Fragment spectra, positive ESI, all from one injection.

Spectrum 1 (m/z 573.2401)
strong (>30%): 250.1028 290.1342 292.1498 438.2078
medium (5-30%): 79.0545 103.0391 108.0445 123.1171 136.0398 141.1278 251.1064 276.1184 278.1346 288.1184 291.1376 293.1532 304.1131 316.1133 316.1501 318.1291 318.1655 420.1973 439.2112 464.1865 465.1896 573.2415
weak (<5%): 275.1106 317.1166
Likely formula C33H33FN2O6 ([M+H]+, ion C33H34FN2O6+). Eluted at 4.6 min.
Annotated peaks: 573.2415: C33H34FN2O6+ (precursor); 318.1655: C22H21FN+; 316.1501: C22H19FN+; 292.1498: C20H19FN+; 290.1342: C20H17FN+; 288.1184: C20H15FN+; 278.1346: C19H17FN+; 276.1184: C19H15FN+; 250.1028: C17H13FN+; 141.1278: C9H17O+; 123.1171: C9H15+; 108.0445: C6H6NO+; 103.0391: C4H7O3+; 79.0545: C6H7+

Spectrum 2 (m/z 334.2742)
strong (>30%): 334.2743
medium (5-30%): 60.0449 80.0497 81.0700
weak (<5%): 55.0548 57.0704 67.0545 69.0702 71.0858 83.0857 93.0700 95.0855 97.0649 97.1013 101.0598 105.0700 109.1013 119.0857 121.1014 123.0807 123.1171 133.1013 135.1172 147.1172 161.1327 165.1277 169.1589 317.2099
The ion is C21H36NO2+. Eluted at 4.3 min.
Annotated peaks: 334.2743: C21H36NO2+ (precursor); 169.1589: C11H21O+; 165.1277: C11H17O+; 161.1327: C12H17+; 147.1172: C11H15+; 135.1172: C10H15+; 133.1013: C10H13+; 123.1171: C9H15+; 123.0807: C8H11O+; 121.1014: C9H13+; 119.0857: C9H11+; 109.1013: C8H13+; 105.0700: C8H9+; 101.0598: C5H9O2+; 97.1013: C7H13+; 97.0649: C6H9O+; 95.0855: C7H11+; 93.0700: C7H9+; 83.0857: C6H11+; 81.0700: C6H9+; 80.0497: C5H6N+; 71.0858: C5H11+; 69.0702: C5H9+; 67.0545: C5H7+; 60.0449: C2H6NO+; 57.0704: C4H9+; 55.0548: C4H7+

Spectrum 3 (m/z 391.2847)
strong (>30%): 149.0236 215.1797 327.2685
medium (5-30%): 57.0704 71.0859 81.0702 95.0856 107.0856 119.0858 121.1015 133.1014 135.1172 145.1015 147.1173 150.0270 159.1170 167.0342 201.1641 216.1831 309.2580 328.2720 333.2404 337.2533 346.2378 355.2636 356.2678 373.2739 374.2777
The ion is C24H39O4+. Eluted at 4.5 min.
Annotated peaks: 373.2739: C24H37O3+ (H2O lost); 355.2636: C24H35O2+ (2 H2O lost); 337.2533: C24H33O+ (3 H2O lost); 327.2685: C23H35O+ (CH2O2 + H2O lost); 309.2580: C23H33+ (CH6O4 lost); 215.1797: C16H23+; 201.1641: C15H21+; 167.0342: C8H7O4+; 159.1170: C12H15+; 149.0236: C8H5O3+; 147.1173: C11H15+; 145.1015: C11H13+; 135.1172: C10H15+; 133.1014: C10H13+; 121.1015: C9H13+; 119.0858: C9H11+; 107.0856: C8H11+; 95.0856: C7H11+; 81.0702: C6H9+; 71.0859: C5H11+; 57.0704: C4H9+

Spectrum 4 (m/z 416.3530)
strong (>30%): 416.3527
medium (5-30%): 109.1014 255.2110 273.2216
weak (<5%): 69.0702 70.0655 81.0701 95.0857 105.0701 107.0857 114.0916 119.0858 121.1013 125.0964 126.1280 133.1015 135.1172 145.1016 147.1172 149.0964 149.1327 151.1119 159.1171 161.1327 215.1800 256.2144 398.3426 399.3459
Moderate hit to Tomatidine, CC1CCC2(NC1)OC1CC3C4CCC5CC(O)CCC5(C)C4CCC3(C)C1C2C; C27H45NO2 as [M+H]+. The formula is firmer than the structure. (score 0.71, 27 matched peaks). Eluted at 4.6 min.
Annotated peaks: 416.3527: C27H46NO2+ (precursor); 398.3426: C27H44NO+ (H2O lost); 273.2216: C19H29O+; 255.2110: C19H27+; 215.1800: C16H23+; 161.1327: C12H17+; 159.1171: C12H15+; 151.1119: C10H15O+; 149.1327: C11H17+; 147.1172: C11H15+; 145.1016: C11H13+; 135.1172: C10H15+; 133.1015: C10H13+; 126.1280: C8H16N+; 121.1013: C9H13+; 119.0858: C9H11+; 114.0916: C6H12NO+; 109.1014: C8H13+; 107.0857: C8H11+; 105.0701: C8H9+; 95.0857: C7H11+; 81.0701: C6H9+; 70.0655: C4H8N+; 69.0702: C5H9+

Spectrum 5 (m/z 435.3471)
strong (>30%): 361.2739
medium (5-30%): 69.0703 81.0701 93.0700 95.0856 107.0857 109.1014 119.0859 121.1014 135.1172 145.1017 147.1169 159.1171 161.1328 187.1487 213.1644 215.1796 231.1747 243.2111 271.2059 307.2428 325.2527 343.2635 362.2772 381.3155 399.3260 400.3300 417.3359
The ion is C27H47O4+. Eluted at 4.5 min.
Annotated peaks: 417.3359: C27H45O3+ (H2O lost); 399.3260: C27H43O2+ (2 H2O lost); 381.3155: C27H41O+ (3 H2O lost); 361.2739: C23H37O3+ (C4H10O lost); 243.2111: C18H27+; 231.1747: C16H23O+; 215.1796: C16H23+; 213.1644: C16H21+; 187.1487: C14H19+; 161.1328: C12H17+; 159.1171: C12H15+; 147.1169: C11H15+; 145.1017: C11H13+; 135.1172: C10H15+; 121.1014: C9H13+; 119.0859: C9H11+; 109.1014: C8H13+; 107.0857: C8H11+; 95.0856: C7H11+; 93.0700: C7H9+; 81.0701: C6H9+; 69.0703: C5H9+

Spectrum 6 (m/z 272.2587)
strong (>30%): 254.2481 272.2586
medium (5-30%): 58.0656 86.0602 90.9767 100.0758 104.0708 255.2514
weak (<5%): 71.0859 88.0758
Likely formula C16H33NO2 ([M+H]+, ion C16H34NO2+). Eluted at 4.5 min.
Annotated peaks: 272.2586: C16H34NO2+ (precursor); 254.2481: C16H32NO+ (H2O lost); 104.0708: C4H10NO2+; 100.0758: C5H10NO+; 88.0758: C4H10NO+; 86.0602: C4H8NO+; 71.0859: C5H11+; 58.0656: C3H8N+
Ranked candidates for C16H33NO2 [M+H]+: CCCCCCCCCCCCN1CCOC(O)C1 (in silico) 11%; none of these 89%

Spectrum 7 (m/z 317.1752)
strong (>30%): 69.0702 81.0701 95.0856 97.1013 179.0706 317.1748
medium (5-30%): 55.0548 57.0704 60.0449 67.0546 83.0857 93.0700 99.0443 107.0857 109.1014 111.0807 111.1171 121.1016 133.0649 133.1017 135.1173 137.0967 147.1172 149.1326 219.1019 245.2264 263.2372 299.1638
The ion is C19H25O4+. Eluted at 4.6 min.
Annotated peaks: 317.1748: C19H25O4+ (precursor); 299.1638: C19H23O3+ (H2O lost); 219.1019: C13H15O3+ (C6H10O lost); 179.0706: C10H11O3+; 149.1326: C11H17+; 147.1172: C11H15+; 137.0967: C9H13O+; 135.1173: C10H15+; 133.1017: C10H13+; 133.0649: C9H9O+; 121.1016: C9H13+; 111.1171: C8H15+; 111.0807: C7H11O+; 109.1014: C8H13+; 107.0857: C8H11+; 99.0443: C5H7O2+; 97.1013: C7H13+; 95.0856: C7H11+; 93.0700: C7H9+; 83.0857: C6H11+; 81.0701: C6H9+; 69.0702: C5H9+; 67.0546: C5H7+; 57.0704: C4H9+; 55.0548: C4H7+

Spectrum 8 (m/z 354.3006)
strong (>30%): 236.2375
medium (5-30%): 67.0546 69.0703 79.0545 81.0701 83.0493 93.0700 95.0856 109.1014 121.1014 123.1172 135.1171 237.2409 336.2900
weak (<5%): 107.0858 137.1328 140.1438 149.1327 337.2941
Likely formula C21H39NO3 ([M+H]+, ion C21H40NO3+). Eluted at 4.4 min.
Annotated peaks: 336.2900: C21H38NO2+ (H2O lost); 236.2375: C16H30N+; 149.1327: C11H17+; 140.1438: C9H18N+; 137.1328: C10H17+; 135.1171: C10H15+; 123.1172: C9H15+; 121.1014: C9H13+; 109.1014: C8H13+; 107.0858: C8H11+; 95.0856: C7H11+; 93.0700: C7H9+; 83.0493: C5H7O+; 81.0701: C6H9+; 79.0545: C6H7+; 69.0703: C5H9+; 67.0546: C5H7+

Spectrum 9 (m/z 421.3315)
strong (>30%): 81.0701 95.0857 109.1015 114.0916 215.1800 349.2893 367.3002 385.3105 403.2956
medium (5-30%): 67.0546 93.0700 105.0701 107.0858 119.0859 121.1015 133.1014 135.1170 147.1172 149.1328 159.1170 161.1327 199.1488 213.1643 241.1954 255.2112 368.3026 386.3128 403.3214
The ion is C26H45O4+. Eluted at 4.5 min.
Annotated peaks: 403.3214: C26H43O3+ (H2O lost); 385.3105: C26H41O2+ (2 H2O lost); 367.3002: C26H39O+ (3 H2O lost); 349.2893: C26H37+ (H8O4 lost); 215.1800: C16H23+; 213.1643: C16H21+; 199.1488: C15H19+; 161.1327: C12H17+; 159.1170: C12H15+; 149.1328: C11H17+; 147.1172: C11H15+; 135.1170: C10H15+; 133.1014: C10H13+; 121.1015: C9H13+; 119.0859: C9H11+; 109.1015: C8H13+; 107.0858: C8H11+; 105.0701: C8H9+; 95.0857: C7H11+; 93.0700: C7H9+; 81.0701: C6H9+; 67.0546: C5H7+

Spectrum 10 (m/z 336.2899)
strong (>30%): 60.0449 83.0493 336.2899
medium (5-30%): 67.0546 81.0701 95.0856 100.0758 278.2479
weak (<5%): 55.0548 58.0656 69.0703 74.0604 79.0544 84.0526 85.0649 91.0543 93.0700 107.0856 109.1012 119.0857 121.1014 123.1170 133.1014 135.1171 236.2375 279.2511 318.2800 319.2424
The ion is C21H38NO2+. Eluted at 4.7 min.
Annotated peaks: 336.2899: C21H38NO2+ (precursor); 318.2800: C21H36NO+ (H2O lost); 278.2479: C18H32NO+ (C3H6O lost); 236.2375: C16H30N+; 135.1171: C10H15+; 133.1014: C10H13+; 123.1170: C9H15+; 121.1014: C9H13+; 119.0857: C9H11+; 109.1012: C8H13+; 107.0856: C8H11+; 100.0758: C5H10NO+; 95.0856: C7H11+; 93.0700: C7H9+; 91.0543: C7H7+; 85.0649: C5H9O+; 83.0493: C5H7O+; 81.0701: C6H9+; 79.0544: C6H7+; 74.0604: C3H8NO+; 69.0703: C5H9+; 67.0546: C5H7+; 60.0449: C2H6NO+; 58.0656: C3H8N+; 55.0548: C4H7+

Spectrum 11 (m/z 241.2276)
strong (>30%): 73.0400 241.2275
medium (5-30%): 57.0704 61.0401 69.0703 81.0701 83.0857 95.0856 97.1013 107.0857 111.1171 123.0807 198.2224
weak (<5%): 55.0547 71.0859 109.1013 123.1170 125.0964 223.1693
Likely formula C14H28N2O ([M+H]+, ion C14H29N2O+). Eluted at 4.3 min.
Annotated peaks: 241.2275: C14H29N2O+ (precursor); 198.2224: C13H28N+ (HNCO lost); 125.0964: C8H13O+; 123.1170: C9H15+; 123.0807: C8H11O+; 111.1171: C8H15+; 109.1013: C8H13+; 107.0857: C8H11+; 97.1013: C7H13+; 95.0856: C7H11+; 83.0857: C6H11+; 81.0701: C6H9+; 73.0400: C2H5N2O+; 71.0859: C5H11+; 69.0703: C5H9+; 57.0704: C4H9+; 55.0547: C4H7+
Ranked candidates for C14H28N2O [M+H]+: 4-undecylimidazolidin-2-one, CCCCCCCCCCCC1CNC(=O)N1 8%; 5,5-dipentyl-1,3-diazinan-2-one, CCCCCC1(CCCCC)CNC(=O)NC1 7%; 4,5,6-tri(propan-2-yl)-1,3-diazepan-2-one, CC(C)C1CNC(=O)NC(C(C)C)C1C(C)C 4%; CCCCCC1(CCCCC)CCNC(=O)N1 (in silico) 3%; none of these 78%

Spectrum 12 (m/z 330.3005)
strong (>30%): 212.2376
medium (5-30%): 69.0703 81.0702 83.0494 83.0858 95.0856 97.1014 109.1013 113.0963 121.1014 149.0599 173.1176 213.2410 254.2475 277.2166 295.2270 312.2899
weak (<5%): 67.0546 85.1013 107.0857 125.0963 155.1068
Likely formula C19H39NO3 ([M+H]+, ion C19H40NO3+). Eluted at 4.5 min.
Annotated peaks: 312.2899: C19H38NO2+ (H2O lost); 254.2475: C16H32NO+ (C3H8O2 lost); 212.2376: C14H30N+; 173.1176: C9H17O3+; 155.1068: C9H15O2+; 125.0963: C8H13O+; 121.1014: C9H13+; 113.0963: C7H13O+; 109.1013: C8H13+; 107.0857: C8H11+; 97.1014: C7H13+; 95.0856: C7H11+; 85.1013: C6H13+; 83.0858: C6H11+; 83.0494: C5H7O+; 81.0702: C6H9+; 69.0703: C5H9+; 67.0546: C5H7+

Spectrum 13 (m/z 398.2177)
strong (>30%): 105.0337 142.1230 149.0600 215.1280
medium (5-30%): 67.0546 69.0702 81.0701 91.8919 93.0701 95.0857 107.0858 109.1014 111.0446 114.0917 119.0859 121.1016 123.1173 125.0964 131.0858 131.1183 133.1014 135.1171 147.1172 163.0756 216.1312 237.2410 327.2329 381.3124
The ion is C20H32NO7+. Class: Benzene and substituted derivatives. Eluted at 4.7 min.
Annotated peaks: 215.1280: C11H19O4+; 163.0756: C10H11O2+; 149.0600: C9H9O2+; 147.1172: C11H15+; 135.1171: C10H15+; 133.1014: C10H13+; 131.0858: C10H11+; 125.0964: C8H13O+; 123.1173: C9H15+; 121.1016: C9H13+; 119.0859: C9H11+; 111.0446: C6H7O2+; 109.1014: C8H13+; 107.0858: C8H11+; 105.0337: C7H5O+; 95.0857: C7H11+; 93.0701: C7H9+; 81.0701: C6H9+; 69.0702: C5H9+; 67.0546: C5H7+

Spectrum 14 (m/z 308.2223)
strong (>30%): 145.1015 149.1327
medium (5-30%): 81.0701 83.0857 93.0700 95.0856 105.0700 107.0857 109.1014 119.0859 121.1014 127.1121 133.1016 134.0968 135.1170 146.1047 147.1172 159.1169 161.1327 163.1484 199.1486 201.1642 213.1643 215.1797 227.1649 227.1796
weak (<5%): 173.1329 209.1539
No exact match. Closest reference: a known compound, CC(NC1CCC2C3CC=C4CC(O)CCC4(C)C3CCC12C)C(=O)O ([M+H]+ 362.2690), shifted by -54.0470 (-C4H6). Formula C18H29NO3, [M+H]+. The scaffold is a hypothesis. Eluted at 4.7 min.
Annotated peaks: 227.1796: C17H23+ (CH7NO3 lost); 213.1643: C16H21+ (C2H9NO3 lost); 201.1642: C15H21+; 199.1486: C15H19+; 173.1329: C13H17+; 161.1327: C12H17+; 159.1169: C12H15+; 149.1327: C11H17+; 147.1172: C11H15+; 145.1015: C11H13+; 135.1170: C10H15+; 133.1016: C10H13+; 121.1014: C9H13+; 119.0859: C9H11+; 109.1014: C8H13+; 107.0857: C8H11+; 105.0700: C8H9+; 95.0856: C7H11+; 93.0700: C7H9+; 81.0701: C6H9+

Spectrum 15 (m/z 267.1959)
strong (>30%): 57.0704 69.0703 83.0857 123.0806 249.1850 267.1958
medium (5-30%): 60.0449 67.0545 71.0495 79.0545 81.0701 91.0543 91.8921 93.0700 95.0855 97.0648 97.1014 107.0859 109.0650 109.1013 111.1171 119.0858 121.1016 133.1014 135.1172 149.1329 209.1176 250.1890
The ion is C16H27O3+. Eluted at 4.6 min.
Annotated peaks: 267.1958: C16H27O3+ (precursor); 249.1850: C16H25O2+ (H2O lost); 209.1176: C12H17O3+ (C4H10 lost); 149.1329: C11H17+; 135.1172: C10H15+; 133.1014: C10H13+; 123.0806: C8H11O+; 121.1016: C9H13+; 119.0858: C9H11+; 111.1171: C8H15+; 109.1013: C8H13+; 109.0650: C7H9O+; 107.0859: C8H11+; 97.1014: C7H13+; 97.0648: C6H9O+; 95.0855: C7H11+; 93.0700: C7H9+; 91.0543: C7H7+; 83.0857: C6H11+; 81.0701: C6H9+; 79.0545: C6H7+; 71.0495: C4H7O+; 69.0703: C5H9+; 67.0545: C5H7+; 57.0704: C4H9+

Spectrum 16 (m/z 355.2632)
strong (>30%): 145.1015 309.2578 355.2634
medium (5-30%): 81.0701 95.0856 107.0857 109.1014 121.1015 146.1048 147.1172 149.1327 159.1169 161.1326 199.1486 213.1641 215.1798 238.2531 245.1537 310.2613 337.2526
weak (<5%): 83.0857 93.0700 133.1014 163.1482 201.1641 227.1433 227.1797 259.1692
The ion is C24H35O2+. Class: Steroids and steroid derivatives. Eluted at 4.7 min.
Annotated peaks: 355.2634: C24H35O2+ (precursor); 337.2526: C24H33O+ (H2O lost); 309.2578: C23H33+ (CH2O2 lost); 259.1692: C17H23O2+ (C7H12 lost); 245.1537: C16H21O2+; 227.1797: C17H23+; 227.1433: C16H19O+; 215.1798: C16H23+; 213.1641: C16H21+; 201.1641: C15H21+; 199.1486: C15H19+; 163.1482: C12H19+; 161.1326: C12H17+; 159.1169: C12H15+; 149.1327: C11H17+; 147.1172: C11H15+; 145.1015: C11H13+; 133.1014: C10H13+; 121.1015: C9H13+; 109.1014: C8H13+; 107.0857: C8H11+; 95.0856: C7H11+; 93.0700: C7H9+; 83.0857: C6H11+; 81.0701: C6H9+

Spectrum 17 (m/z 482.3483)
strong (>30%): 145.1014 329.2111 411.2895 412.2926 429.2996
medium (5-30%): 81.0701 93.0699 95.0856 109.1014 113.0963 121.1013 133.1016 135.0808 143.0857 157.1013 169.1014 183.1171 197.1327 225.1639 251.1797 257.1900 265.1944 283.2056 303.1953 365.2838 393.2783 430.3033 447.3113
Likely formula C27H44O6 ([M+NH4]+, ion C27H48NO6+). Eluted at 4.2 min.
Annotated peaks: 447.3113: C27H43O5+ (H2O + NH3 lost); 429.2996: C27H41O4+ (2 H2O + NH3 lost); 411.2895: C27H39O3+ (H9NO3 lost); 393.2783: C27H37O2+ (H11NO4 lost); 365.2838: C26H37O+; 257.1900: C18H25O+; 251.1797: C19H23+; 225.1639: C17H21+; 197.1327: C15H17+; 183.1171: C14H15+; 169.1014: C13H13+; 157.1013: C12H13+; 145.1014: C11H13+; 143.0857: C11H11+; 135.0808: C9H11O+; 133.1016: C10H13+; 121.1013: C9H13+; 113.0963: C7H13O+; 109.1014: C8H13+; 95.0856: C7H11+; 93.0699: C7H9+; 81.0701: C6H9+
Ranked candidates for C27H44O6 [M+NH4]+: Ecdysone, CC(C(O)CCC(C)(C)O)C1CCC2(O)C3=CC(=O)C4CC(O)C(O)CC4(C)C3CCC12C 15%; Ponasterone A, CC(C)CCC(O)C(C)(O)C1CCC2(O)C3=CC(=O)C4CC(O)C(O)CC4(C)C3CCC12C 8%; CC(=CCCC(C)C1CCC2C3C(O)CC4CC(O)CC(O)C4(C)C3CC(O)C12C)C(=O)O 3%; none of these 74%

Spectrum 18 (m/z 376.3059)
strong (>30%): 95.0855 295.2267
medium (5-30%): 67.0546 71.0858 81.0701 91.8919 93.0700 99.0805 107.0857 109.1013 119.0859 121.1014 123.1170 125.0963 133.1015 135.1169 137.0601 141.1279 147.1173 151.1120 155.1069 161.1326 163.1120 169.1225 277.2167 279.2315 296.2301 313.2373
Likely formula C20H38O5 ([M+NH4]+, ion C20H42NO5+). Class: Fatty Acyls. Eluted at 4.2 min.
Annotated peaks: 313.2373: C18H33O4+ (C2H9NO lost); 295.2267: C18H31O3+ (C2H11NO2 lost); 279.2315: C18H31O2+ (C2H11NO3 lost); 277.2167: C18H29O2+ (C2H13NO3 lost); 169.1225: C10H17O2+; 163.1120: C11H15O+; 161.1326: C12H17+; 155.1069: C9H15O2+; 151.1120: C10H15O+; 147.1173: C11H15+; 141.1279: C9H17O+; 137.0601: C8H9O2+; 135.1169: C10H15+; 133.1015: C10H13+; 125.0963: C8H13O+; 123.1170: C9H15+; 121.1014: C9H13+; 119.0859: C9H11+; 109.1013: C8H13+; 107.0857: C8H11+; 99.0805: C6H11O+; 95.0855: C7H11+; 93.0700: C7H9+; 81.0701: C6H9+; 71.0858: C5H11+; 67.0546: C5H7+

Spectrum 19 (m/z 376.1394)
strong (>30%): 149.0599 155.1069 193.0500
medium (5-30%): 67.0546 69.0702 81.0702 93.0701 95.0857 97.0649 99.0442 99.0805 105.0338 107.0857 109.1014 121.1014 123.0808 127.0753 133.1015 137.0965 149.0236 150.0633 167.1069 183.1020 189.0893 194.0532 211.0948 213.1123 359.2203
Likely formula C19H18O7 ([M+NH4]+, ion C19H22NO7+). Eluted at 4.4 min.
Annotated peaks: 213.1123: C11H17O4+; 193.0500: C10H9O4+; 183.1020: C10H15O3+; 167.1069: C10H15O2+; 155.1069: C9H15O2+; 149.0599: C9H9O2+; 149.0236: C8H5O3+; 137.0965: C9H13O+; 133.1015: C10H13+; 127.0753: C7H11O2+; 123.0808: C8H11O+; 121.1014: C9H13+; 109.1014: C8H13+; 107.0857: C8H11+; 105.0338: C7H5O+; 99.0805: C6H11O+; 99.0442: C5H7O2+; 97.0649: C6H9O+; 95.0857: C7H11+; 93.0701: C7H9+; 81.0702: C6H9+; 69.0702: C5H9+; 67.0546: C5H7+

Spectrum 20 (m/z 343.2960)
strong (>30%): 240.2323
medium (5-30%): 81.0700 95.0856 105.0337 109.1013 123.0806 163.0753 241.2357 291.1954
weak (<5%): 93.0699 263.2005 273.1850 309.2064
The ion is C19H39N2O3+. Eluted at 4.3 min.
Annotated peaks: 240.2323: C15H30NO+; 163.0753: C10H11O2+; 123.0806: C8H11O+; 109.1013: C8H13+; 105.0337: C7H5O+; 95.0856: C7H11+; 93.0699: C7H9+; 81.0700: C6H9+

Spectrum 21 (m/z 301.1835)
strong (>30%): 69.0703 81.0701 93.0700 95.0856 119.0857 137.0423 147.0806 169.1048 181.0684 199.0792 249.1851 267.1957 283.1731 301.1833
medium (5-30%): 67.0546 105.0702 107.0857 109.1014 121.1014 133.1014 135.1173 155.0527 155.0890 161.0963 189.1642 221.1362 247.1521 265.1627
Level 4: C16H29O3S+. Eluted at 4.6 min.
Annotated peaks: 301.1833: C16H29O3S+ (precursor); 283.1731: C16H27O2S+ (H2O lost); 267.1957: C16H27O3+ (H2S lost); 265.1627: C16H25OS+ (2 H2O lost); 249.1851: C16H25O2+ (H4OS lost); 247.1521: C16H23S+ (3 H2O lost); 199.0792: C10H15O2S+; 189.1642: C14H21+; 169.1048: C10H17S+; 161.0963: C11H13O+; 155.0890: C9H15S+; 155.0527: C8H11OS+; 147.0806: C10H11O+; 137.0423: C8H9S+; 135.1173: C10H15+; 133.1014: C10H13+; 121.1014: C9H13+; 119.0857: C9H11+; 109.1014: C8H13+; 107.0857: C8H11+; 105.0702: C8H9+; 95.0856: C7H11+; 93.0700: C7H9+; 81.0701: C6H9+; 69.0703: C5H9+; 67.0546: C5H7+

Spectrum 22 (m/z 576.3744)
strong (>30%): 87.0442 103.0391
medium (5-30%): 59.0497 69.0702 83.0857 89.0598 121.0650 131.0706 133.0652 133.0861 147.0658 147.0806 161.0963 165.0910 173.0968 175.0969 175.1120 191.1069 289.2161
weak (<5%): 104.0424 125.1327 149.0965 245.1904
Likely formula C29H50O10 ([M+NH4]+, ion C29H54NO10+). Eluted at 4.5 min.
Annotated peaks: 289.2161: C19H29O2+; 245.1904: C17H25O+; 191.1069: C12H15O2+; 175.1120: C12H15O+; 175.0969: C8H15O4+; 173.0968: C12H13O+; 165.0910: C10H13O2+; 161.0963: C11H13O+; 149.0965: C10H13O+; 147.0806: C10H11O+; 147.0658: C6H11O4+; 133.0861: C6H13O3+; 133.0652: C9H9O+; 131.0706: C6H11O3+; 125.1327: C9H17+; 121.0650: C8H9O+; 103.0391: C4H7O3+; 89.0598: C4H9O2+; 87.0442: C4H7O2+; 83.0857: C6H11+; 69.0702: C5H9+; 59.0497: C3H7O+

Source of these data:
Organism or sample type: Homo sapiens
Mass spectrometer: Q Exactive
Study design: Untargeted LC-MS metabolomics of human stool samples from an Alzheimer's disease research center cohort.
Material: stool
Title: U19 Stanford ADRC Samples
Repository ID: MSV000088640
